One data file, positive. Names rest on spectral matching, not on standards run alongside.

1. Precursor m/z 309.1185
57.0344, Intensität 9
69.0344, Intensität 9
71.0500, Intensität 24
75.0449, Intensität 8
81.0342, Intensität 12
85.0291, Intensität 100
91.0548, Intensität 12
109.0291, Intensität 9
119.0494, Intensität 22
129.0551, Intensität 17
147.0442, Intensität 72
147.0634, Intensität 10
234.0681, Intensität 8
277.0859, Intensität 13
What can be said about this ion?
Ion formula C12H21O9+; adduct and structure open. Confidence 0.99. Energy setting: 27.5.
Assigned peaks: 57.0344 C3H5O+; 69.0344 C4H5O+; 71.0500 C4H7O+; 75.0449 C3H7O2+; 81.0342 C5H5O+; 85.0291 C4H5O2+; 91.0548 C7H7+; 109.0291 C6H5O2+; 119.0494 C8H7O+; 129.0551 C6H9O3+; 147.0442 C9H7O2+

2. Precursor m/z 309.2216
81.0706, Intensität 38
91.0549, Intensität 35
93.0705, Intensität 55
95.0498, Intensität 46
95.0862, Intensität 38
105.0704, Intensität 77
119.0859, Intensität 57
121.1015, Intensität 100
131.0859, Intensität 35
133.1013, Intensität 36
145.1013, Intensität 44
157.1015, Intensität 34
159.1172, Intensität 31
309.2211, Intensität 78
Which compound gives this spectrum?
Ion formula C22H29O+; adduct and structure open. Confidence 0.97. Energy setting: 27.5.
Assigned peaks: 81.0706 C6H9+; 91.0549 C7H7+; 93.0705 C7H9+; 95.0498 C6H7O+; 95.0862 C7H11+; 105.0704 C8H9+; 119.0859 C9H11+; 121.1015 C9H13+; 131.0859 C10H11+; 133.1013 C10H13+; 145.1013 C11H13+; 157.1015 C12H13+; 159.1172 C12H15+; 309.2211 precursor

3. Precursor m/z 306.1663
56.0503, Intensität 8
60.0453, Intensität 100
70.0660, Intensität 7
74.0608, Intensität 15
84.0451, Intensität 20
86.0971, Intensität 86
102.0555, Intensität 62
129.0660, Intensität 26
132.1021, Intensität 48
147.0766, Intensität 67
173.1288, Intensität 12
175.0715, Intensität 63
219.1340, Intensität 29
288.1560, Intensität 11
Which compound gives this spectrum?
C12H24N3O6+; most likely C12H23N3O6 as [M+H]+. No structure assigned. Confidence 0.98. Energy setting: 27.5.
Candidates for C12H23N3O6 [M+H]+, with the chance of each: Ser-Ser-Leu, CC(C)CC(NC(=O)C(CO)NC(=O)C(N)CO)C(=O)O (49%); Ser-Ser-Ile, CCC(C)C(NC(=O)C(CO)NC(=O)C(N)CO)C(=O)O (10%); something else (41%)
Assigned peaks: 56.0503 C3H6N+; 60.0453 C2H6NO+; 70.0660 C4H8N+; 74.0608 C3H8NO+; 84.0451 C4H6NO+; 86.0971 C5H12N+; 102.0555 C4H8NO2+; 129.0660 C5H9N2O2+; 132.1021 C6H14NO2+; 147.0766 C5H11N2O3+; 173.1288 C8H17N2O2+; 175.0715 C6H11N2O4+; 219.1340 C9H19N2O4+ (loss of C3H5NO2); 288.1560 C12H22N3O5+ (loss of H2O)

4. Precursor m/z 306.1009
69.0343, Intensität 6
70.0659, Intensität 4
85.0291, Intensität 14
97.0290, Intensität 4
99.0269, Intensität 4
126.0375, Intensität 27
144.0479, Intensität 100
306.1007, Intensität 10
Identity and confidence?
C12H20NO6S+; most likely C12H19NO6S as [M+H]+. No structure assigned. Confidence 0.95. Energy setting: 27.5.
Candidates for C12H19NO6S [M+H]+, with the chance of each: Cc1ncsc1CCOC1OC(CO)C(O)C(O)C1O (in silico) (21%); Cc1csc(CCOC2OC(CO)C(O)C(O)C2O)n1 (3%); something else (76%)
Assigned peaks: 69.0343 C4H5O+; 70.0659 C4H8N+; 85.0291 C4H5O2+; 126.0375 C6H8NS+; 144.0479 C6H10NOS+; 306.1007 precursor

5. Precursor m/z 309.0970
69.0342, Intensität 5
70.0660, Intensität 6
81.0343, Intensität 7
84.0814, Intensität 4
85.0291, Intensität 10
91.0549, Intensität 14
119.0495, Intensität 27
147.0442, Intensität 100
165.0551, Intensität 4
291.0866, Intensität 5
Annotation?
Ion formula C15H17O7+; adduct and structure open. Class: Cinnamic acids and derivatives. Confidence 1.00. Energy setting: 27.5.
Assigned peaks: 69.0342 C4H5O+; 81.0343 C5H5O+; 85.0291 C4H5O2+; 91.0549 C7H7+; 119.0495 C8H7O+; 147.0442 C9H7O2+; 291.0866 C15H15O6+ (loss of H2O)

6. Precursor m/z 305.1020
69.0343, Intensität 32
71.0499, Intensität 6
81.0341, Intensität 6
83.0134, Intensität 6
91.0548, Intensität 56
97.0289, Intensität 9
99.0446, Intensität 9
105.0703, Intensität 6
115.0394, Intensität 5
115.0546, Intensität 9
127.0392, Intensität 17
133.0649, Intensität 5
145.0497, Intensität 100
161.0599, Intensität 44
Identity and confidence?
Tentative composition C16H17O6+. Confidence 0.78. Energy setting: 27.5.
Assigned peaks: 69.0343 C4H5O+; 71.0499 C4H7O+; 81.0341 C5H5O+; 83.0134 C4H3O2+; 91.0548 C7H7+; 97.0289 C5H5O2+; 99.0446 C5H7O2+; 105.0703 C8H9+; 115.0394 C5H7O3+; 115.0546 C9H7+; 127.0392 C6H7O3+; 133.0649 C9H9O+; 145.0497 C6H9O4+; 161.0599 C10H9O2+

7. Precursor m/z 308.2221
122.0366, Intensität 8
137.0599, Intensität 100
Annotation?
[M+H]+ of Dihydrocapsaicin (C18H29NO3); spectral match. COc1cc(CNC(=O)CCCCCCC(C)C)ccc1O The isomer n-vanillyldecanamide (CCCCCCCCCC(=O)NCc1ccc(O)c(OC)c1) fits about as well. Compound class: Phenols. Energy setting: 27.5.
Assigned peaks: 137.0599 C8H9O2+

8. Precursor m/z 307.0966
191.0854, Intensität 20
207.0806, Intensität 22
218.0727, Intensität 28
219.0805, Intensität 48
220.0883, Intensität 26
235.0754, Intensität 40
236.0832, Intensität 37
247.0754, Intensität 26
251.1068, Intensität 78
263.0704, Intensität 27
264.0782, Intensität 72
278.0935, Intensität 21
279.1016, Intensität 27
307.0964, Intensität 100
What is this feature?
Ion formula C19H15O4+; adduct and structure open. Confidence 1.00. Energy setting: 27.5.
Assigned peaks: 191.0854 C15H11+; 207.0806 C15H11O+; 218.0727 C16H10O+•; 219.0805 C16H11O+ (loss of C3H4O3); 220.0883 C16H12O+•; 235.0754 C16H11O2+ (loss of C3H4O2); 236.0832 C16H12O2+•; 247.0754 C17H11O2+ (loss of C2H4O2); 251.1068 C17H15O2+ (loss of C2O2); 263.0704 C17H11O3+ (loss of C2H4O); 264.0782 C17H12O3+•; 279.1016 C18H15O3+ (loss of CO); 307.0964 precursor

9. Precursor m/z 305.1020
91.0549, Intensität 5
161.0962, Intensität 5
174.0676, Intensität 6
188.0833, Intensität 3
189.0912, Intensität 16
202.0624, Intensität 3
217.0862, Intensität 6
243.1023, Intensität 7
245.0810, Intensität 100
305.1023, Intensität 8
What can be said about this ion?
C16H17O6+; most likely C16H16O6 as [M+H]+. No structure assigned. Confidence 0.84. Energy setting: 27.5.
Assigned peaks: 91.0549 C7H7+; 161.0962 C11H13O+; 189.0912 C12H13O2+; 217.0862 C13H13O3+ (loss of C3H4O3); 243.1023 C15H15O3+ (loss of CH2O3); 245.0810 C14H13O4+ (loss of C2H4O2); 305.1023 precursor

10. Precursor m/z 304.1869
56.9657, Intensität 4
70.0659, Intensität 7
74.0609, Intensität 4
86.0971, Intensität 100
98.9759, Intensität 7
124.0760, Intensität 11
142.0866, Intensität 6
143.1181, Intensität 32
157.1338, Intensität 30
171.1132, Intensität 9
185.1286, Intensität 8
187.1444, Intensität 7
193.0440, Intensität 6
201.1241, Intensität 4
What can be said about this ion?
C13H26N3O5+; most likely C13H25N3O5 as [M+H]+. No structure assigned. Confidence 0.95. Energy setting: 27.5.
Assigned peaks: 70.0659 C4H8N+; 86.0971 C5H12N+; 124.0760 C7H10NO+; 142.0866 C7H12NO2+; 143.1181 C7H15N2O+; 157.1338 C8H17N2O+; 171.1132 C8H15N2O2+; 185.1286 C9H17N2O2+; 187.1444 C9H19N2O2+; 201.1241 C9H17N2O3+

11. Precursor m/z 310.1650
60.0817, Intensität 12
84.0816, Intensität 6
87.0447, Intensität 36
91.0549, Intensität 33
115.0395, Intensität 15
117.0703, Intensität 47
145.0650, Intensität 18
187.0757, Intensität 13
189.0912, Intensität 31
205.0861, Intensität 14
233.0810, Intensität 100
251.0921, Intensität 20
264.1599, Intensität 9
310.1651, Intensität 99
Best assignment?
Ion formula C16H24NO5+; adduct and structure open. Confidence 0.96. Energy setting: 27.5.
Assigned peaks: 60.0817 C3H10N+; 84.0816 C5H10N+; 87.0447 C4H7O2+; 91.0549 C7H7+; 115.0395 C5H7O3+; 117.0703 C9H9+; 145.0650 C10H9O+; 189.0912 C12H13O2+; 205.0861 C12H13O3+; 233.0810 C13H13O4+ (loss of C3H11NO); 251.0921 C13H15O5+ (loss of C3H9N); 264.1599 C15H22NO3+ (loss of CH2O2); 310.1651 precursor

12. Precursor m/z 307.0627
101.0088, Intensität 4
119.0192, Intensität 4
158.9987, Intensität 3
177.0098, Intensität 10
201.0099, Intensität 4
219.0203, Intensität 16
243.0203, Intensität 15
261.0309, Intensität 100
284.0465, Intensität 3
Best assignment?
Unknown. Energy setting: 27.5.

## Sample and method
Species named by the depositors: Arundina graminifolia
Acquired on: Q Exactive
Project: Reference metabolome of Arundina graminifolia, several tissues, redundant spectra removed
